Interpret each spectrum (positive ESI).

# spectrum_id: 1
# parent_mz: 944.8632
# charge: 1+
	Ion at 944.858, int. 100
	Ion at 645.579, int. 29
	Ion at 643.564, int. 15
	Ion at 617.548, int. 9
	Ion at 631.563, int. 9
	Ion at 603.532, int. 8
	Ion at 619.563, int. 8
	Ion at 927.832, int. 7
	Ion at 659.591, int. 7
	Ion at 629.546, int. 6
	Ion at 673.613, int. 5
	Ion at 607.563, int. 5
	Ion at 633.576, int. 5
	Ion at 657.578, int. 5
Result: Precursor ion composition C60H114NO6+; no structure assigned. tR 663 s.
Fragment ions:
- 603.532 C39H71O4+
- 617.548 C40H73O4+
- 619.563 C40H75O4+
- 631.563 C41H75O4+
- 643.564 C42H75O4+
- 645.579 C42H77O4+
- 657.578 C43H77O4+
- 673.613 C44H81O4+
- 944.858 precursor

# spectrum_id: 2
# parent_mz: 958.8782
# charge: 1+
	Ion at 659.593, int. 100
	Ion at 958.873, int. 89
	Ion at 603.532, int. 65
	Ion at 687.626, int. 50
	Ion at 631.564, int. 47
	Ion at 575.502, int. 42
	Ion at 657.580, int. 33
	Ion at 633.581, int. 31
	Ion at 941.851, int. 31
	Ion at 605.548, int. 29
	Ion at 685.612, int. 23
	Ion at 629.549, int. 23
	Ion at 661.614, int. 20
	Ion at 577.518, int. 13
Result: triacylglycerol; TG 58:3; C61H112O6; [M+NH4]+. tR 668 s.
Fragment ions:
- 575.502 C37H67O4+
- 577.518 C37H69O4+
- 603.532 C39H71O4+
- 605.548 C39H73O4+
- 629.549 C41H73O4+
- 631.564 C41H75O4+
- 633.581 C41H77O4+
- 657.580 C43H77O4+
- 661.614 C43H81O4+
- 685.612 C45H81O4+
- 687.626 C45H83O4+
- 941.851 C61H113O6+
- 958.873 precursor

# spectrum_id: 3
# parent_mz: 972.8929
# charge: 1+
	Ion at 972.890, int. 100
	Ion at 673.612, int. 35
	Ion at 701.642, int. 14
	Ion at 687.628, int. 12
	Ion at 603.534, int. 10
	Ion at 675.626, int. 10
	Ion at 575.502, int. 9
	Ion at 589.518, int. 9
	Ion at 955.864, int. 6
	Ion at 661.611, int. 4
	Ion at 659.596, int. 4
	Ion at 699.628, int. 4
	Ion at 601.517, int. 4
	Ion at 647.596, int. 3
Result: [M+NH4]+ of TG 59:3, C62H114O6 (rule-based lipid annotation). tR 676 s.
Fragment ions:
- 575.502 C37H67O4+
- 589.518 C38H69O4+
- 601.517 C39H69O4+
- 603.534 C39H71O4+
- 647.596 C42H79O4+
- 659.596 C43H79O4+
- 661.611 C43H81O4+
- 673.612 C44H81O4+
- 675.626 C44H83O4+
- 687.628 C45H83O4+
- 699.628 C46H83O4+
- 701.642 C46H85O4+
- 955.864 C62H115O6+
- 972.890 precursor

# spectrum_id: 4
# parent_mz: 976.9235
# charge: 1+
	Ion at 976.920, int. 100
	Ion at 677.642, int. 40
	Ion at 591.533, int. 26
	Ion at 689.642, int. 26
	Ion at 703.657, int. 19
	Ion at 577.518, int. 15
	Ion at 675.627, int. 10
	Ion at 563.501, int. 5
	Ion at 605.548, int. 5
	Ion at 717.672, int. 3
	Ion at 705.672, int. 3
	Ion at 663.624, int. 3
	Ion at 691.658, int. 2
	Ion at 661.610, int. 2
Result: Lipid: TG 59:1 (C62H118O6, [M+NH4]+). tR 701 s.
Fragment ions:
- 563.501 C36H67O4+
- 577.518 C37H69O4+
- 591.533 C38H71O4+
- 605.548 C39H73O4+
- 661.610 C43H81O4+
- 675.627 C44H83O4+
- 677.642 C44H85O4+
- 689.642 C45H85O4+
- 691.658 C45H87O4+
- 703.657 C46H87O4+
- 705.672 C46H89O4+
- 717.672 C47H89O4+
- 976.920 precursor

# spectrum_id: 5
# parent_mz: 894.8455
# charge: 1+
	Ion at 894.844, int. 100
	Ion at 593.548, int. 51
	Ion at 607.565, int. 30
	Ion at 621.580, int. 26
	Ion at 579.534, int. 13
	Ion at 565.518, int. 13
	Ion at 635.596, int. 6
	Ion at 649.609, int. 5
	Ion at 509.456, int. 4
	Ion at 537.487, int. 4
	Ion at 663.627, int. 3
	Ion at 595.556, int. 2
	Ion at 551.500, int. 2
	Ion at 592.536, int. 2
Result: triacylglycerol; TG 53:0; C56H108O6; [M+NH4]+. tR 670 s.
Fragment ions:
- 509.456 C32H61O4+
- 537.487 C34H65O4+
- 565.518 C36H69O4+
- 579.534 C37H71O4+
- 593.548 C38H73O4+
- 607.565 C39H75O4+
- 621.580 C40H77O4+
- 635.596 C41H79O4+
- 663.627 C43H83O4+
- 894.844 precursor

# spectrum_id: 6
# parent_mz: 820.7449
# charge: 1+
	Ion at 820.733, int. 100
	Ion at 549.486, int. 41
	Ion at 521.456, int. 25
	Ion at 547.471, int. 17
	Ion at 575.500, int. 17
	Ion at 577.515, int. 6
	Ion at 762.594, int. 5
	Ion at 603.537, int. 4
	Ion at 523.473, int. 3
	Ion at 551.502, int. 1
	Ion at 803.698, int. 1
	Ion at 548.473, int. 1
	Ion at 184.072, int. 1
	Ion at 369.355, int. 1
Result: Likely formula C51H94O6 ([M+NH4]+, ion C51H98NO6+). Likely class: Glycerolipids. (p = 0.96). tR 699 s.
Fragment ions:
- 521.456 C33H61O4+
- 523.473 C33H63O4+
- 547.471 C35H63O4+
- 549.486 C35H65O4+
- 603.537 C39H71O4+
- 820.733 precursor

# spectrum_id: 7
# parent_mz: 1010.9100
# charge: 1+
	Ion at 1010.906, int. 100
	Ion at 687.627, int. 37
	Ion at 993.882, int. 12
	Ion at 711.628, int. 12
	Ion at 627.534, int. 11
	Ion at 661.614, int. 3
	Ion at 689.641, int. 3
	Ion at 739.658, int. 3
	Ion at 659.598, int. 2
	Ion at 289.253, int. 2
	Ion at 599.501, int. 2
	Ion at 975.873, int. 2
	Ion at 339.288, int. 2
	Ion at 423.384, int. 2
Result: Level 3: TG 62:5 | C65H116O6 | [M+NH4]+. tR 676 s.
Fragment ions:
- 289.253 C20H33O+
- 339.288 C21H39O3+
- 423.384 C27H51O3+
- 599.501 C39H67O4+
- 627.534 C41H71O4+
- 659.598 C43H79O4+
- 661.614 C43H81O4+
- 687.627 C45H83O4+
- 689.641 C45H85O4+
- 711.628 C47H83O4+
- 739.658 C49H87O4+
- 975.873 C65H115O5+
- 993.882 C65H117O6+
- 1010.906 precursor

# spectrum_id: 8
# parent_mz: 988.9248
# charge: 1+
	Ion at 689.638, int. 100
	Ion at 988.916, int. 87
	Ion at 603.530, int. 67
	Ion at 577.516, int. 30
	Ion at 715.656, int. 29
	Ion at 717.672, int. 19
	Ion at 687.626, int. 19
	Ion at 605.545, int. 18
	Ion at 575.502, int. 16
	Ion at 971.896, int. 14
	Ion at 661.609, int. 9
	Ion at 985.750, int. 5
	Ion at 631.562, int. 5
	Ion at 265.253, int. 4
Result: Level 3: TG 60:2 | C63H118O6 | [M+NH4]+. tR 696 s.
Fragment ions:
- 265.253 C18H33O+
- 575.502 C37H67O4+
- 577.516 C37H69O4+
- 687.626 C45H83O4+
- 971.896 C63H119O6+
- 988.916 precursor

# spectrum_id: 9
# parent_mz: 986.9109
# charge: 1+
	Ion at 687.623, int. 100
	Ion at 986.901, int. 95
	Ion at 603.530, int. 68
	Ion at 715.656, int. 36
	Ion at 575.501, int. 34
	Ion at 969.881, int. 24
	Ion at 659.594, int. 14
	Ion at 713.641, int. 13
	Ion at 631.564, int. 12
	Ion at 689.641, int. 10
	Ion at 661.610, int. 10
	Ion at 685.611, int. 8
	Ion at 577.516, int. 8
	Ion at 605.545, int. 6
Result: [M+NH4]+ of TG 60:3, C63H116O6 (rule-based lipid annotation). tR 681 s.
Fragment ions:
- 575.501 C37H67O4+
- 577.516 C37H69O4+
- 631.564 C41H75O4+
- 659.594 C43H79O4+
- 661.610 C43H81O4+
- 685.611 C45H81O4+
- 689.641 C45H85O4+
- 713.641 C47H85O4+
- 715.656 C47H87O4+
- 969.881 C63H117O6+
- 986.901 precursor

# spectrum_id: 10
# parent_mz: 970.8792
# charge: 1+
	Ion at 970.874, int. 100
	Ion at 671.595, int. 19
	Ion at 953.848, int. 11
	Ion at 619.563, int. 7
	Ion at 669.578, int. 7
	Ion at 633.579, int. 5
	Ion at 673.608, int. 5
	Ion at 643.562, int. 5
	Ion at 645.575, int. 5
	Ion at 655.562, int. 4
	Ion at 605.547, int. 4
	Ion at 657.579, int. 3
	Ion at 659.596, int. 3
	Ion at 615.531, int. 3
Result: triacylglycerol; TG 59:4; C62H112O6; [M+NH4]+. tR 664 s.
Fragment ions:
- 619.563 C40H75O4+
- 633.579 C41H77O4+
- 657.579 C43H77O4+
- 659.596 C43H79O4+
- 669.578 C44H77O4+
- 671.595 C44H79O4+
- 953.848 C62H113O6+
- 970.874 precursor

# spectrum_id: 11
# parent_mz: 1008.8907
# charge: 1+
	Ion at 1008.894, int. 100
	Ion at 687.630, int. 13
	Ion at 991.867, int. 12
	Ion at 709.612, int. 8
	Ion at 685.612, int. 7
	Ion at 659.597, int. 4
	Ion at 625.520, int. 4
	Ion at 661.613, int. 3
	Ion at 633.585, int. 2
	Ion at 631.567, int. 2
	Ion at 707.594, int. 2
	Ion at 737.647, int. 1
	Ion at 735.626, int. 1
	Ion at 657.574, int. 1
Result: triacylglycerol; TG 62:6; C65H114O6; [M+NH4]+. tR 666 s.
Fragment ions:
- 625.520 C41H69O4+
- 631.567 C41H75O4+
- 633.585 C41H77O4+
- 659.597 C43H79O4+
- 661.613 C43H81O4+
- 685.612 C45H81O4+
- 687.630 C45H83O4+
- 707.594 C47H79O4+
- 709.612 C47H81O4+
- 735.626 C49H83O4+
- 737.647 C49H85O4+
- 991.867 C65H115O6+
- 1008.894 precursor

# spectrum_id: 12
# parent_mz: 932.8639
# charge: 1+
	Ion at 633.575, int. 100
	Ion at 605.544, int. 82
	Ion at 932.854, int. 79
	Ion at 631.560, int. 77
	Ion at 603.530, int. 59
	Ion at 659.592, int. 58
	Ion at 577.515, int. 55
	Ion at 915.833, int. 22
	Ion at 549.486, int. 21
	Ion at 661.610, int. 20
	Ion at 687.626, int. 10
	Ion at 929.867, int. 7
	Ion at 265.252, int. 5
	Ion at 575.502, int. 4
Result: triacylglycerol; TG 56:2; C59H110O6; [M+NH4]+. tR 663 s.
Fragment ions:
- 265.252 C18H33O+
- 549.486 C35H65O4+
- 575.502 C37H67O4+
- 661.610 C43H81O4+
- 687.626 C45H83O4+
- 915.833 C59H111O6+

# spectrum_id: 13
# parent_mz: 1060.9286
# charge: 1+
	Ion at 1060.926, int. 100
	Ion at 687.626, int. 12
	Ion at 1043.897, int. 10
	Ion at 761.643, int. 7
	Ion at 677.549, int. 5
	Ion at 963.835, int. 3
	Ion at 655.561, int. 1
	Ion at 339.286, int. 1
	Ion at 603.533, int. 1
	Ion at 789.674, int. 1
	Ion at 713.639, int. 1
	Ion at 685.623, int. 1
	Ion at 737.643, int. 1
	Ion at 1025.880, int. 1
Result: Likely formula C69H118O6 ([M+NH4]+, ion C69H122NO6+). Likely class: Glycerolipids. (p = 1.00). tR 668 s.
Fragment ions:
- 603.533 C39H71O4+
- 677.549 C45H73O4+
- 687.626 C45H83O4+
- 737.643 C49H85O4+
- 761.643 C51H85O4+
- 789.674 C53H89O4+
- 963.835 C63H111O6+
- 1043.897 C69H119O6+
- 1060.926 precursor

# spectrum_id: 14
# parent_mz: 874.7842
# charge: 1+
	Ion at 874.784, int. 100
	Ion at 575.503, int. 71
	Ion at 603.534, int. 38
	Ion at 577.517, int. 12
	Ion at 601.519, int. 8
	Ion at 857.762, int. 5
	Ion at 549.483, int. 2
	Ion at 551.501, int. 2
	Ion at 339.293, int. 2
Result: triacylglycerol; TG 52:3; C55H100O6; [M+NH4]+. tR 676 s.
Fragment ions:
- 575.503 C37H67O4+
- 577.517 C37H69O4+
- 601.519 C39H69O4+
- 603.534 C39H71O4+
- 857.762 C55H101O6+
- 874.784 precursor

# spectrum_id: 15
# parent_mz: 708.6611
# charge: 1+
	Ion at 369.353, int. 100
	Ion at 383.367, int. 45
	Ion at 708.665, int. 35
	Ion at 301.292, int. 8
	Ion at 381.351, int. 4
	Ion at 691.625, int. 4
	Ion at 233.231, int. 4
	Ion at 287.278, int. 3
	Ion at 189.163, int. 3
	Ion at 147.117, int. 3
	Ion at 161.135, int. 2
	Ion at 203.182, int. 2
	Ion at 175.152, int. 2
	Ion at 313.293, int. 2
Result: cholesteryl ester; CE 21:2; C48H82O2; [M+NH4]+. tR 673 s.
Fragment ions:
- 369.353 C27H45+
- 381.351 C28H45+
- 383.367 C28H47+
- 708.665 precursor

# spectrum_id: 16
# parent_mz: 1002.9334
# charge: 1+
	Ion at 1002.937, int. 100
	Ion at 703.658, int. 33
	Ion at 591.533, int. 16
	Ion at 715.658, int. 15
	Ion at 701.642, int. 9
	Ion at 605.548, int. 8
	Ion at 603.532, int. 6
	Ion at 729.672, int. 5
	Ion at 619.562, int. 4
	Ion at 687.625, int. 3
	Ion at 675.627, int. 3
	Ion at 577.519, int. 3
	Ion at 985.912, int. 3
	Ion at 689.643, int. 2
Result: Likely formula C64H120O6 ([M+NH4]+, ion C64H124NO6+). Likely class: Glycerolipids. (p = 0.97). tR 700 s.
Fragment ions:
- 577.519 C37H69O4+
- 591.533 C38H71O4+
- 603.532 C39H71O4+
- 605.548 C39H73O4+
- 675.627 C44H83O4+
- 687.625 C45H83O4+
- 689.643 C45H85O4+
- 701.642 C46H85O4+
- 703.658 C46H87O4+
- 715.658 C47H87O4+
- 729.672 C48H89O4+
- 985.912 C64H121O6+
- 1002.937 precursor

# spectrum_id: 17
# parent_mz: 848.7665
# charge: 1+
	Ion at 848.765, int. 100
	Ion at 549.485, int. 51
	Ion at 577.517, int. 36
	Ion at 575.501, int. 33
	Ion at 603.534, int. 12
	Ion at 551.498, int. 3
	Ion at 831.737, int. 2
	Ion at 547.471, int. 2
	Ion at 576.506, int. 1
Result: [M+NH4]+ of TG 50:2, C53H98O6 (rule-based lipid annotation). Sum composition; the individual chains are not resolved. tR 691 s.
Fragment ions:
- 549.485 C35H65O4+
- 575.501 C37H67O4+
- 577.517 C37H69O4+
- 603.534 C39H71O4+
- 848.765 precursor

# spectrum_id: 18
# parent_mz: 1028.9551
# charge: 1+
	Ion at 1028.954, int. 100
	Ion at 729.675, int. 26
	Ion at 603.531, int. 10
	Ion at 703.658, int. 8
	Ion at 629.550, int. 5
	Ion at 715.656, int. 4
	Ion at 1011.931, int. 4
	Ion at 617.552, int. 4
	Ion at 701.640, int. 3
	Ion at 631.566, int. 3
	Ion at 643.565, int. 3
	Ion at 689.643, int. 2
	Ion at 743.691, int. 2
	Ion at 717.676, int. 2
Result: Likely formula C66H122O6 ([M+NH4]+, ion C66H126NO6+). (p = 0.90). tR 708 s.
Fragment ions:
- 617.552 C40H73O4+
- 629.550 C41H73O4+
- 631.566 C41H75O4+
- 643.565 C42H75O4+
- 689.643 C45H85O4+
- 703.658 C46H87O4+
- 715.656 C47H87O4+
- 717.676 C47H89O4+
- 729.675 C48H89O4+
- 743.691 C49H91O4+
- 1011.931 C66H123O6+
- 1028.954 precursor

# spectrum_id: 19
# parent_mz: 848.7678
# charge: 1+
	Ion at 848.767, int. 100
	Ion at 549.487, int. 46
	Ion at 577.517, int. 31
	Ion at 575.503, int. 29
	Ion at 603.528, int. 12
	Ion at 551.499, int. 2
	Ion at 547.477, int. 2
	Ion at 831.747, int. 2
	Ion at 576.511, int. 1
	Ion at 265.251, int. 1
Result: Lipid: TG 50:2 (C53H98O6, [M+NH4]+). tR 712 s.
Fragment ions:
- 549.487 C35H65O4+
- 575.503 C37H67O4+
- 577.517 C37H69O4+
- 848.767 precursor

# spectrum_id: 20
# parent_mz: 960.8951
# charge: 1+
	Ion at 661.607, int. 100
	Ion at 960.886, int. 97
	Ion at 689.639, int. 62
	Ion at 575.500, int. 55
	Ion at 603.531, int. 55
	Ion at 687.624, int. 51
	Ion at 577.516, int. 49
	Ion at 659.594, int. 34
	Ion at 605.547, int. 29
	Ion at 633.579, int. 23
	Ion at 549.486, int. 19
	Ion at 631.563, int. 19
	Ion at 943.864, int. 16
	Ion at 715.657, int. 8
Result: Lipid: TG 58:2 (C61H114O6, [M+NH4]+). tR 681 s.
Fragment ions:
- 549.486 C35H65O4+
- 631.563 C41H75O4+
- 633.579 C41H77O4+
- 715.657 C47H87O4+
- 943.864 C61H115O6+
- 960.886 precursor

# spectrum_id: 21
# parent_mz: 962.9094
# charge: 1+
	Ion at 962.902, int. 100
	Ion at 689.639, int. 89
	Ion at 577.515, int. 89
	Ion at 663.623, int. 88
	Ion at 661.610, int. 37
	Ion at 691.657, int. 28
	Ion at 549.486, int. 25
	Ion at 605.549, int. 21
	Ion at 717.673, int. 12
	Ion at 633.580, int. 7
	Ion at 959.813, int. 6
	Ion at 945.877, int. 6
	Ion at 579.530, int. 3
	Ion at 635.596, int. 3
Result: Lipid: TG 58:1 (C61H116O6, [M+NH4]+). tR 696 s.
Fragment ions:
- 549.486 C35H65O4+
- 605.549 C39H73O4+
- 633.580 C41H77O4+
- 661.610 C43H81O4+
- 691.657 C45H87O4+
- 717.673 C47H89O4+
- 962.902 precursor

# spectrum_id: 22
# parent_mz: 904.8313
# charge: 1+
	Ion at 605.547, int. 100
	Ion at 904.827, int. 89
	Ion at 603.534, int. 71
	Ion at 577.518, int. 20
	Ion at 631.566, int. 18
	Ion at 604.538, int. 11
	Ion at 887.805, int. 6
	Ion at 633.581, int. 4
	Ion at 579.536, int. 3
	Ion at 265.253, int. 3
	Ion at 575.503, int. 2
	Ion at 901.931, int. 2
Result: Lipid: TG 54:2 (C57H106O6, [M+NH4]+). tR 673 s.
Fragment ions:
- 577.518 C37H69O4+
- 603.534 C39H71O4+
- 605.547 C39H73O4+
- 631.566 C41H75O4+
- 633.581 C41H77O4+
- 887.805 C57H107O6+
- 904.827 precursor

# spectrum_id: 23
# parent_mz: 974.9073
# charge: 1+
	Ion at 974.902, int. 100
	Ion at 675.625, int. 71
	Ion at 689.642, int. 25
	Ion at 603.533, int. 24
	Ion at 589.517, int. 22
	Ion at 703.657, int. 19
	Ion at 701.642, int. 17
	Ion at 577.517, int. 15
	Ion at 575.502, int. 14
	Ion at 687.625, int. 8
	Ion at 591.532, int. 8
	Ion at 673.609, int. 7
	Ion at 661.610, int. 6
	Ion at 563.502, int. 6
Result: [M+NH4]+ of TG 59:2, C62H116O6 (rule-based lipid annotation). tR 688 s.
Fragment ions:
- 563.502 C36H67O4+
- 575.502 C37H67O4+
- 577.517 C37H69O4+
- 589.517 C38H69O4+
- 591.532 C38H71O4+
- 603.533 C39H71O4+
- 661.610 C43H81O4+
- 673.609 C44H81O4+
- 687.625 C45H83O4+
- 689.642 C45H85O4+
- 701.642 C46H85O4+
- 703.657 C46H87O4+
- 974.902 precursor

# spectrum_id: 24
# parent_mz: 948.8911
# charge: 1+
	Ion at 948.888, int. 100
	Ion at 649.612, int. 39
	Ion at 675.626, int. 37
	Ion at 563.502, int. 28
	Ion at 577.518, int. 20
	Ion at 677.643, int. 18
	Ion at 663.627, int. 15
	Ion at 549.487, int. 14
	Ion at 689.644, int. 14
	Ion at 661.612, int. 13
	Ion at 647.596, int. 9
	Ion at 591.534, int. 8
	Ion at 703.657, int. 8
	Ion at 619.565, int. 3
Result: [M+NH4]+ of TG 57:1, C60H114O6 (rule-based lipid annotation). tR 688 s.
Fragment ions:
- 549.487 C35H65O4+
- 563.502 C36H67O4+
- 577.518 C37H69O4+
- 591.534 C38H71O4+
- 619.565 C40H75O4+
- 647.596 C42H79O4+
- 649.612 C42H81O4+
- 661.612 C43H81O4+
- 663.627 C43H83O4+
- 675.626 C44H83O4+
- 677.643 C44H85O4+
- 689.644 C45H85O4+
- 703.657 C46H87O4+
- 948.888 precursor

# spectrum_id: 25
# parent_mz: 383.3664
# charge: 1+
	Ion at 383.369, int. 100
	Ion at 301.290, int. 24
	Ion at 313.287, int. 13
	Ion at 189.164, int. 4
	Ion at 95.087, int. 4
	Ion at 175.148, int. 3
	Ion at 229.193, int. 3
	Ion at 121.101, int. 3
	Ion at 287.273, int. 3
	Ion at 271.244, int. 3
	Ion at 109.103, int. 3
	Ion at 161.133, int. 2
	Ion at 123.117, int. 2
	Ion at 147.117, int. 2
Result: Composition C28H47+; not identified further. Likely class: Steroids and steroid derivatives. (p = 0.95). tR 665 s.
Fragment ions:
- 121.101 C9H13+
- 123.117 C9H15+
- 147.117 C11H15+
- 161.133 C12H17+
- 175.148 C13H19+
- 189.164 C14H21+
- 271.244 C20H31+
- 287.273 C21H35+
- 301.290 C22H37+
- 383.369 precursor

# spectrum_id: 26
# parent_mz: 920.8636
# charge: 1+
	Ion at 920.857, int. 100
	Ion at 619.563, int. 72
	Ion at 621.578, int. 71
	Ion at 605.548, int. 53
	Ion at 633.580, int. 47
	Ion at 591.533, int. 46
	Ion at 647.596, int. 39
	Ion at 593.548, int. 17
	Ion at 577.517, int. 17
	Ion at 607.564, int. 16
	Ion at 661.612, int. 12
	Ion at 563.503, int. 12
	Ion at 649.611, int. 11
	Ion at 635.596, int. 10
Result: Lipid: TG 55:1 (C58H110O6, [M+NH4]+). tR 670 s.
Fragment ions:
- 563.503 C36H67O4+
- 577.517 C37H69O4+
- 591.533 C38H71O4+
- 593.548 C38H73O4+
- 605.548 C39H73O4+
- 607.564 C39H75O4+
- 619.563 C40H75O4+
- 633.580 C41H77O4+
- 635.596 C41H79O4+
- 647.596 C42H79O4+
- 649.611 C42H81O4+
- 661.612 C43H81O4+
- 920.857 precursor

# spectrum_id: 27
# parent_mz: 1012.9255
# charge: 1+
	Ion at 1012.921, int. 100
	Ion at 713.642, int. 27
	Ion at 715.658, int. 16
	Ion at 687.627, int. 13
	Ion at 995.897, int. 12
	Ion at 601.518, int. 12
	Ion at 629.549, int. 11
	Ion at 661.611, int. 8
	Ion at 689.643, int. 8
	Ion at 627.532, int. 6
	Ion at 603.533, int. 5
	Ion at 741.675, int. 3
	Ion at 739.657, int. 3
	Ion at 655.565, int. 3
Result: [M+NH4]+ of TG 62:4, C65H118O6 (rule-based lipid annotation). tR 687 s.
Fragment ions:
- 601.518 C39H69O4+
- 603.533 C39H71O4+
- 627.532 C41H71O4+
- 629.549 C41H73O4+
- 655.565 C43H75O4+
- 661.611 C43H81O4+
- 687.627 C45H83O4+
- 689.643 C45H85O4+
- 713.642 C47H85O4+
- 715.658 C47H87O4+
- 739.657 C49H87O4+
- 741.675 C49H89O4+
- 995.897 C65H119O6+
- 1012.921 precursor

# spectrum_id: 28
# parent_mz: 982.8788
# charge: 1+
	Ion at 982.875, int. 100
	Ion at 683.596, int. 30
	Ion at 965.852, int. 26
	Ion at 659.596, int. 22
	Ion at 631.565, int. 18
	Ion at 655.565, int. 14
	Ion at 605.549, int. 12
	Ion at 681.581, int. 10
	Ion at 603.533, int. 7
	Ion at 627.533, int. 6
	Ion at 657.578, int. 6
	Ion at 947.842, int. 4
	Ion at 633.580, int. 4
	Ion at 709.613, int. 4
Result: Lipid: TG 60:5 (C63H112O6, [M+NH4]+). tR 661 s.
Fragment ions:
- 603.533 C39H71O4+
- 605.549 C39H73O4+
- 627.533 C41H71O4+
- 631.565 C41H75O4+
- 633.580 C41H77O4+
- 655.565 C43H75O4+
- 657.578 C43H77O4+
- 659.596 C43H79O4+
- 681.581 C45H77O4+
- 683.596 C45H79O4+
- 709.613 C47H81O4+
- 947.842 C63H111O5+
- 965.852 C63H113O6+
- 982.875 precursor

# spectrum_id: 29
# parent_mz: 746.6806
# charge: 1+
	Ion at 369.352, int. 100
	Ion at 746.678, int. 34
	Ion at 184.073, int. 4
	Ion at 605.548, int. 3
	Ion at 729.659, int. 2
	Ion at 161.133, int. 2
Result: cholesteryl ester; CE 24:4; C51H84O2; [M+NH4]+. tR 673 s.
Fragment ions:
- 369.352 C27H45+
- 746.678 precursor

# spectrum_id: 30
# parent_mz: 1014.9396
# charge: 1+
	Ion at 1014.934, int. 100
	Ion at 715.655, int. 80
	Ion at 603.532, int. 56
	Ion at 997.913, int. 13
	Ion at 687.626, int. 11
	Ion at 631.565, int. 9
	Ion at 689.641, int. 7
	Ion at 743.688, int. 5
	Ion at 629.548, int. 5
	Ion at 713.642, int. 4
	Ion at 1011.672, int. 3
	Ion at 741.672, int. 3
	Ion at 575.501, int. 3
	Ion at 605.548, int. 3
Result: [M+NH4]+ of TG 62:3, C65H120O6 (rule-based lipid annotation). tR 697 s.
Fragment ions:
- 603.532 C39H71O4+
- 629.548 C41H73O4+
- 631.565 C41H75O4+
- 687.626 C45H83O4+
- 689.641 C45H85O4+
- 713.642 C47H85O4+
- 743.688 C49H91O4+
- 997.913 C65H121O6+
- 1014.934 precursor

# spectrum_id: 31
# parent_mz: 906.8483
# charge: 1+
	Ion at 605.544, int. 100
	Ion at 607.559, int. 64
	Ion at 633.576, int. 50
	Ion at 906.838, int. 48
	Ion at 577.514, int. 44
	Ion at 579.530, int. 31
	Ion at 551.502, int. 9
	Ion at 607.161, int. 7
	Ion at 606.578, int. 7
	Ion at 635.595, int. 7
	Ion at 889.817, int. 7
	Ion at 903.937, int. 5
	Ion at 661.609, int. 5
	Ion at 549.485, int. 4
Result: triacylglycerol; TG 54:1; C57H108O6; [M+NH4]+. tR 663 s.
Fragment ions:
- 549.485 C35H65O4+
- 551.502 C35H67O4+
- 635.595 C41H79O4+

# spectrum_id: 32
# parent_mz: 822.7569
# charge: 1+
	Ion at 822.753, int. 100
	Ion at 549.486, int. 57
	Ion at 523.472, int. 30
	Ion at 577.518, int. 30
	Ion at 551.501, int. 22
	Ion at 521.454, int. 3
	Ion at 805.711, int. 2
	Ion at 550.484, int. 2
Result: [M+NH4]+ of TG 48:1, C51H96O6 (rule-based lipid annotation). tR 676 s.
Fragment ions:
- 521.454 C33H61O4+
- 523.472 C33H63O4+
- 549.486 C35H65O4+
- 551.501 C35H67O4+
- 577.518 C37H69O4+
- 822.753 precursor

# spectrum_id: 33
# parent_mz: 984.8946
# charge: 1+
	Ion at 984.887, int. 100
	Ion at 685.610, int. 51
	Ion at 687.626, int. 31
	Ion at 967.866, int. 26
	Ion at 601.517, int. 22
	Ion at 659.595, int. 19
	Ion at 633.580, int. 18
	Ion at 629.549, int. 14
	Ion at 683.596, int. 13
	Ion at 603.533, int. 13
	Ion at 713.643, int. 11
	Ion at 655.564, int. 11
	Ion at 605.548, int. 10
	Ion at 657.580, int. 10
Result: Lipid: TG 60:4 (C63H114O6, [M+NH4]+). tR 671 s.
Fragment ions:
- 601.517 C39H69O4+
- 603.533 C39H71O4+
- 605.548 C39H73O4+
- 629.549 C41H73O4+
- 633.580 C41H77O4+
- 655.564 C43H75O4+
- 657.580 C43H77O4+
- 659.595 C43H79O4+
- 683.596 C45H79O4+
- 685.610 C45H81O4+
- 687.626 C45H83O4+
- 713.643 C47H85O4+
- 967.866 C63H115O6+
- 984.887 precursor

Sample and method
Source: Homo sapiens
Material: cultured liver cells
Strain: Huh-7
Method: positive mode QTOF
Study: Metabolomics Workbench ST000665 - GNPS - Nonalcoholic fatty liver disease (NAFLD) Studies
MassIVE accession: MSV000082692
